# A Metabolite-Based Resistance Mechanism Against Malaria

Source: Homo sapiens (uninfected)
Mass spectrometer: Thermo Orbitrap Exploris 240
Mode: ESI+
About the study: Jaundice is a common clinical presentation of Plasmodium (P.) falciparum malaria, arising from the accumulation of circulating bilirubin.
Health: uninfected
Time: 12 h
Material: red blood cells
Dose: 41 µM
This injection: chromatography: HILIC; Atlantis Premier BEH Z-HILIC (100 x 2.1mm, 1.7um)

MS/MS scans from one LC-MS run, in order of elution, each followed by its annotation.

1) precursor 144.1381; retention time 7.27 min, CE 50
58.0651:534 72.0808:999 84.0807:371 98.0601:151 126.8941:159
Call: Ion C8H18NO+, likely [M+H]+ of C8H17NO; structure open.
Peaks:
- 58.0651 C3H8N+ (C5H10O lost)
- 72.0808 C4H10N+ (C4H8O lost)
- 84.0807 C5H10N+ (C3H8O lost)

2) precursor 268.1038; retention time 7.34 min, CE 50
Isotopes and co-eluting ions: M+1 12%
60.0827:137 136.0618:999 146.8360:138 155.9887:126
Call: Composition C10H14N5O4+; not identified further.
Peaks:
- 136.0618 C5H6N5+ (C5H8O4 lost)
Chance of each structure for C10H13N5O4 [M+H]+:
- 2-(hydroxymethyl)-5-(2-imino-1H-purin-9-yl)oxolane-3,4-diol, N=c1nc2c(c[nH]1)ncn2C1OC(CO)C(O)C1O: 0.16
- Adenosine, Nc1ncnc2c1ncn2C1OC(CO)C(O)C1O: 0.06
- 2-(6-aminopurin-9-yl)oxane-3,4,5-triol, Nc1ncnc2c1ncn2C1OCC(O)C(O)C1O: 0.05
- other: 0.73

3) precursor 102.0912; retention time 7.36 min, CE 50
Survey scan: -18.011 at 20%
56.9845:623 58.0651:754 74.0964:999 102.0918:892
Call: Composition C5H12NO+; not identified further. May be an in-source fragment.
Peaks:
- 58.0651 C3H8N+ (C2H4O lost)
- 74.0964 C4H12N+ (CO lost)
- 102.0918 C5H12NO+ precursor

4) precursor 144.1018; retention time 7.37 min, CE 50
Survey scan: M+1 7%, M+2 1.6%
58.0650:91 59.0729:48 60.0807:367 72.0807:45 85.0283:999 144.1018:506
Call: Composition C7H14NO2+; not identified further.
Peaks:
- 58.0650 C3H8N+ (C4H6O2 lost)
- 60.0807 C3H10N+ (C4H4O2 lost)
- 72.0807 C4H10N+ (C3H4O2 lost)
- 85.0283 C4H5O2+ (C3H9N lost)
- 144.1018 C7H14NO2+ precursor

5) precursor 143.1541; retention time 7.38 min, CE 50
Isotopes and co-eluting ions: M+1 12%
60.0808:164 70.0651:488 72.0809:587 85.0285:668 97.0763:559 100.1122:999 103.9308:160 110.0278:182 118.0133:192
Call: Composition C8H19N2+; not identified further.
Peaks:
- 60.0808 C3H10N+ (C5H9N lost)
- 70.0651 C4H8N+ (C4H11N lost)
- 72.0809 C4H10N+ (C4H9N lost)
- 100.1122 C6H14N+ (C2H5N lost)

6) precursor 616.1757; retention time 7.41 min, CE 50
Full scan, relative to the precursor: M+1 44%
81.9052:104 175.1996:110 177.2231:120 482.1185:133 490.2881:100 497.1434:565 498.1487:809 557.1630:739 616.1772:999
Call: Unassigned.

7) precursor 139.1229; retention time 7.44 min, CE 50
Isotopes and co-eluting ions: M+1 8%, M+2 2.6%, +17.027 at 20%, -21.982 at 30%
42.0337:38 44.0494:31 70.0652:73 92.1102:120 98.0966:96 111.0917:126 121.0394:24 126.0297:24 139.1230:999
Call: Composition C8H15N2+; not identified further.
Peaks:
- 42.0337 C2H4N+ (C6H11N lost)
- 44.0494 C2H6N+ (C6H9N lost)
- 70.0652 C4H8N+ (C4H7N lost)
- 98.0966 C6H12N+ (C2H3N lost)
- 111.0917 C6H11N2+ (C2H4 lost)
- 139.1230 C8H15N2+ precursor

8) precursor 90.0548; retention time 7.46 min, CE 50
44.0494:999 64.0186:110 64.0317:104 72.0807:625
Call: Ion C3H8NO2+, likely [M+H]+ of C3H7NO2; structure open.
Peaks:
- 44.0494 C2H6N+ (CH2O2 lost)
Chance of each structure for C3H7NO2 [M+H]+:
- Alanine, CC(N)C(=O)O: 0.21
- Sarcosine, CNCC(=O)O: 0.07
- other: 0.72

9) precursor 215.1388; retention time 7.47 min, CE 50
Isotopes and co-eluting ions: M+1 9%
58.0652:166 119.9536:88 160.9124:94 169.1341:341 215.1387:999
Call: Composition C10H19N2O3+; not identified further. Likely class: Carboxylic acids and derivatives.
Peaks:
- 58.0652 C3H8N+ (C7H11NO3 lost)
- 169.1341 C9H17N2O+ (CH2O2 lost)
- 215.1387 C10H19N2O3+ precursor

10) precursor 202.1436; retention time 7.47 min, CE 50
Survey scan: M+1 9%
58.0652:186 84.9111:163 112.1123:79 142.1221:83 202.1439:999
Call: Composition C10H20NO3+; not identified further.
Peaks:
- 58.0652 C3H8N+ (C7H12O3 lost)
- 112.1123 C7H14N+ (C3H6O3 lost)
- 142.1221 C8H16NO+ (C2H4O2 lost)
- 202.1439 C10H20NO3+ precursor

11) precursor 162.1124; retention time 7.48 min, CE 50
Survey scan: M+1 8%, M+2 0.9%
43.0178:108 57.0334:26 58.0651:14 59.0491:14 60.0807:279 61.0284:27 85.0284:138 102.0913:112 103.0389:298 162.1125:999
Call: Composition C7H16NO3+; not identified further.
Peaks:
- 43.0178 C2H3O+ (C5H13NO2 lost)
- 57.0334 C3H5O+ (C4H11NO2 lost)
- 58.0651 C3H8N+ (C4H8O3 lost)
- 59.0491 C3H7O+ (C4H9NO2 lost)
- 60.0807 C3H10N+ (C4H6O3 lost)
- 61.0284 C2H5O2+ (C5H11NO lost)
- 85.0284 C4H5O2+ (C3H11NO lost)
- 102.0913 C5H12NO+ (C2H4O2 lost)
- 103.0389 C4H7O3+ (C3H9N lost)
- 162.1125 C7H16NO3+ precursor

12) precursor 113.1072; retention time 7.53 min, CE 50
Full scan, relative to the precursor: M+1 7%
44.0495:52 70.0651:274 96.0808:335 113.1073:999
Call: Composition C6H13N2+; not identified further.
Peaks:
- 44.0495 C2H6N+ (C4H7N lost)
- 70.0651 C4H8N+ (C2H5N lost)
- 96.0808 C6H10N+ (NH3 lost)
- 113.1073 C6H13N2+ precursor
Chance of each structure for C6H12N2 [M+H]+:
- 2,4,5-trimethyl-2,3-dihydro-1H-imidazole, CC1=C(C)NC(C)N1: 0.03
- 5,6-dimethyl-1,2,3,6-tetrahydropyrazine, CC1=NCCNC1C: 0.03
- 1,2,3,6,7,8-hexahydro-1,4-diazocine, C1=NCCNCCC1: 0.03
- 1-[(2R)-pyrrolidin-2-yl]ethanimine, CC(=N)C1CCCN1: 0.03
- other: 0.88

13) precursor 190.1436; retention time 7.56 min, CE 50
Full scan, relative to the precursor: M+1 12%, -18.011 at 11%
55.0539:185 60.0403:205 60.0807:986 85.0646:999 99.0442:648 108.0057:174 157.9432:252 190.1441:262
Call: Composition C9H20NO3+; not identified further.
Peaks:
- 55.0539 C4H7+ (C5H13NO3 lost)
- 60.0807 C3H10N+ (C6H10O3 lost)
- 85.0646 C5H9O+ (C4H11NO2 lost)
- 99.0442 C5H7O2+ (C4H13NO lost)
- 190.1441 C9H20NO3+ precursor

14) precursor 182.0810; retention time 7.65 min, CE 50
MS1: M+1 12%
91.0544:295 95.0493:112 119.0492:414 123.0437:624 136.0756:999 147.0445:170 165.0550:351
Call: Neutral formula C9H11NO3 ([M+H]+); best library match Tyrosine, SMILES NC(Cc1ccc(O)cc1)C(=O)O.
Peaks:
- 91.0544 C7H7+ (C2H5NO3 lost)
- 95.0493 C6H7O+ (C3H5NO2 lost)
- 119.0492 C8H7O+ (CH5NO2 lost)
- 123.0437 C7H7O2+ (C2H5NO lost)
- 136.0756 C8H10NO+ (CH2O2 lost)
- 147.0445 C9H7O2+ (H2O + NH3 lost)
- 165.0550 C9H9O3+ (NH3 lost)

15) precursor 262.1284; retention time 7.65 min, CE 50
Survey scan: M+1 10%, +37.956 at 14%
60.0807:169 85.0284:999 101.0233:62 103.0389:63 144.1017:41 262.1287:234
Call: [M+H]+ of CAR 4:1;O2, C11H19NO6; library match, given at the level the spectrum supports.
Peaks:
- 60.0807 C3H10N+
- 85.0284 C4H5O2+ (C7H15NO4 lost)
- 101.0233 C4H5O3+ (C7H15NO3 lost)
- 103.0389 C4H7O3+ (C7H13NO3 lost)
- 144.1017 C7H14NO2+ (C4H6O4 lost)
- 262.1287 C11H20NO6+ precursor

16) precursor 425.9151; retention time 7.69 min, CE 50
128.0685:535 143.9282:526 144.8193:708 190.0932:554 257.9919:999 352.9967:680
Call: Unassigned.

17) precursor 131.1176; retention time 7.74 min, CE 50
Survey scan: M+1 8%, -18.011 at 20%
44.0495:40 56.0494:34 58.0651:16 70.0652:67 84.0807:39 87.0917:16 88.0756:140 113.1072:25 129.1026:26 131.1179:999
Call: Putatively 1-Piperazineethanol (C6H14N2O, [M+H]+): OCCN1CCNCC1.
Peaks:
- 44.0495 C2H6N+ (C4H9NO lost)
- 56.0494 C3H6N+ (C3H9NO lost)
- 58.0651 C3H8N+ (C3H7NO lost)
- 70.0652 C4H8N+ (C2H7NO lost)
- 84.0807 C5H10N+ (CH5NO lost)
- 87.0917 C4H11N2+ (C2H4O lost)
- 88.0756 C4H10NO+ (C2H5N lost)
- 113.1072 C6H13N2+ (H2O lost)
- 131.1179 C6H15N2O+ precursor

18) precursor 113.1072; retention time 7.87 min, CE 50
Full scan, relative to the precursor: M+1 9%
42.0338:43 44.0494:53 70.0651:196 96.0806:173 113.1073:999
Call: Composition C6H13N2+; not identified further.
Peaks:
- 42.0338 C2H4N+ (C4H9N lost)
- 44.0494 C2H6N+ (C4H7N lost)
- 70.0651 C4H8N+ (C2H5N lost)
- 96.0806 C6H10N+ (NH3 lost)
- 113.1073 C6H13N2+ precursor
Chance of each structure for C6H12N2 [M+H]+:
- 2,4,5-trimethyl-2,3-dihydro-1H-imidazole, CC1=C(C)NC(C)N1: 0.03
- 5,6-dimethyl-1,2,3,6-tetrahydropyrazine, CC1=NCCNC1C: 0.03
- 1,2,3,6,7,8-hexahydro-1,4-diazocine, C1=NCCNCCC1: 0.03
- 1-[(2R)-pyrrolidin-2-yl]ethanimine, CC(=N)C1CCCN1: 0.03
- other: 0.88

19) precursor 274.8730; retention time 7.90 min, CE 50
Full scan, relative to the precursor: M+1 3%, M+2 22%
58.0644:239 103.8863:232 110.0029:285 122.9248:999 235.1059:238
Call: Not annotated.

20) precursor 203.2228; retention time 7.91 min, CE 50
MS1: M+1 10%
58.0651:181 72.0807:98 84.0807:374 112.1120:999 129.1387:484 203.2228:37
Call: [M+H]+ of Spermine (C10H26N4); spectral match. NCCCNCCCCNCCCN.
Peaks:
- 58.0651 C3H8N+ (C7H19N3 lost)
- 72.0807 C4H10N+ (C6H17N3 lost)
- 84.0807 C5H10N+ (C5H17N3 lost)
- 129.1387 C7H17N2+ (*CCCCNCCCN)
- 203.2228 C10H27N4+ precursor

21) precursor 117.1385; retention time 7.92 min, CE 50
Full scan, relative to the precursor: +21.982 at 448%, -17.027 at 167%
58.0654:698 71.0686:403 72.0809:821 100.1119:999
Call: Ion C6H17N2+, likely [M+H]+ of C6H16N2; structure open.
Peaks:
- 58.0654 C3H8N+ (C3H9N lost)
- 72.0809 C4H10N+ (C2H7N lost)
- 100.1119 C6H14N+ (NH3 lost)

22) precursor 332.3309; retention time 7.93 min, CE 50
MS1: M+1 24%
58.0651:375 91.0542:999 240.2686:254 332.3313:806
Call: Composition C23H42N+; not identified further.
Peaks:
- 58.0651 C3H8N+
- 91.0542 C7H7+
- 240.2686 C16H34N+ (C7H8 lost)
- 332.3313 C23H42N+ precursor

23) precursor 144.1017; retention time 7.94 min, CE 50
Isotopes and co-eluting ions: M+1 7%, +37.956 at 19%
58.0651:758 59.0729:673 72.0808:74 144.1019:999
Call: Composition C7H14NO2+; not identified further.
Peaks:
- 58.0651 C3H8N+ (C4H6O2 lost)
- 72.0808 C4H10N+ (C3H4O2 lost)
- 144.1019 C7H14NO2+ precursor

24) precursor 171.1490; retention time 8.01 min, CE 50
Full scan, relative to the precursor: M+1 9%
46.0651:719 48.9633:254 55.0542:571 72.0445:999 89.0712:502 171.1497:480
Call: Ion C9H19N2O+, likely [M+H]+ of C9H18N2O; structure open.
Peaks:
- 46.0651 C2H8N+ (C7H11NO lost)
- 55.0542 C4H7+ (C5H12N2O lost)
- 72.0445 C3H6NO+ (C6H13N lost)
- 89.0712 C3H9N2O+ (C6H10 lost)
- 171.1497 C9H19N2O+ precursor
Chance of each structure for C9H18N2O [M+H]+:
- 3-Cyclohexyl-1,1-dimethylurea, CN(C)C(=O)NC1CCCCC1: 0.31
- other: 0.69

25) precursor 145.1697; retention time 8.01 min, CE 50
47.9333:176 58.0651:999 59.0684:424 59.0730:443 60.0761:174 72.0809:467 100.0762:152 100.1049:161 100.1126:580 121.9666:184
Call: Composition C8H21N2+; not identified further.
Peaks:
- 58.0651 C3H8N+ (C5H13N lost)
- 72.0809 C4H10N+ (C4H11N lost)
- 100.1126 C6H14N+ (C2H7N lost)

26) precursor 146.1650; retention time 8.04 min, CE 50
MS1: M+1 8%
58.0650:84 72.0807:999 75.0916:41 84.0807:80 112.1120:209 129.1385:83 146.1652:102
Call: [M+H]+ of spermidine (C7H19N3); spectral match. NCCCCNCCCN.
Peaks:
- 58.0650 C3H8N+ (C4H12N2 lost)
- 72.0807 C4H10N+ (*CCCCN)
- 75.0916 C3H11N2+ (C4H9N lost)
- 129.1385 C7H17N2+ (NH3 lost)
- 146.1652 C7H20N3+ precursor

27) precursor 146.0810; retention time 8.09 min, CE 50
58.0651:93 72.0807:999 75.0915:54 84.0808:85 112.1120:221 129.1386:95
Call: Ion C6H12NO3+, likely [M+H]+ of C6H11NO3; structure open.
Peaks:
- 58.0651 C3H8N+ (C3H4O3 lost)
- 72.0807 C4H10N+ (C2H2O3 lost)
- 84.0808 C5H10N+ (CH2O3 lost)

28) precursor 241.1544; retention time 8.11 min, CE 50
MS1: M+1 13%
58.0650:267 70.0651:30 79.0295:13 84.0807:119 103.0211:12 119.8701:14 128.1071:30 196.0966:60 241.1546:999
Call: Composition C12H21N2O3+; not identified further.
Peaks:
- 58.0650 C3H8N+ (C9H13NO3 lost)
- 70.0651 C4H8N+ (C8H13NO3 lost)
- 79.0295 C4H3N2+ (C8H18O3 lost)
- 84.0807 C5H10N+ (C7H11NO3 lost)
- 128.1071 C7H14NO+ (C5H7NO2 lost)
- 196.0966 C10H14NO3+ (C2H7N lost)
- 241.1546 C12H21N2O3+ precursor
Chance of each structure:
- N,N-dimethyl-prolyl-proline, C[N+]1(C)CCCC1C(=O)N1CCCC1C(=O)O as [M]+: 0.30
- CN(C)CCC=CC(=O)N1CCCC1C(=O)O as [M+H]+ (in silico): 0.03
- other: 0.67

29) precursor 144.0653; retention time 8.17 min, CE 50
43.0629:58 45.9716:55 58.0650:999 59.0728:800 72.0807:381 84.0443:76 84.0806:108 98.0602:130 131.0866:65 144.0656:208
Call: Composition C6H10NO3+; not identified further.
Peaks:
- 58.0650 C3H8N+ (C3H2O3 lost)
- 72.0807 C4H10N+ (C2O3 lost)
- 84.0443 C4H6NO+ (C2H4O2 lost)
- 98.0602 C5H8NO+ (CH2O2 lost)
- 144.0656 C6H10NO3+ precursor

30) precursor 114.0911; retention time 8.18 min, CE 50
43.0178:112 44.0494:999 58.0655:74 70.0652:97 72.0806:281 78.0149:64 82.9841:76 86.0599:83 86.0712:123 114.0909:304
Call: Composition C6H12NO+; not identified further.
Peaks:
- 43.0178 C2H3O+ (C4H9N lost)
- 44.0494 C2H6N+ (C4H6O lost)
- 58.0655 C3H8N+ (C3H4O lost)
- 70.0652 C4H8N+ (C2H4O lost)
- 72.0806 C4H10N+ (C2H2O lost)
- 86.0599 C4H8NO+ (C2H4 lost)
- 114.0909 C6H12NO+ precursor
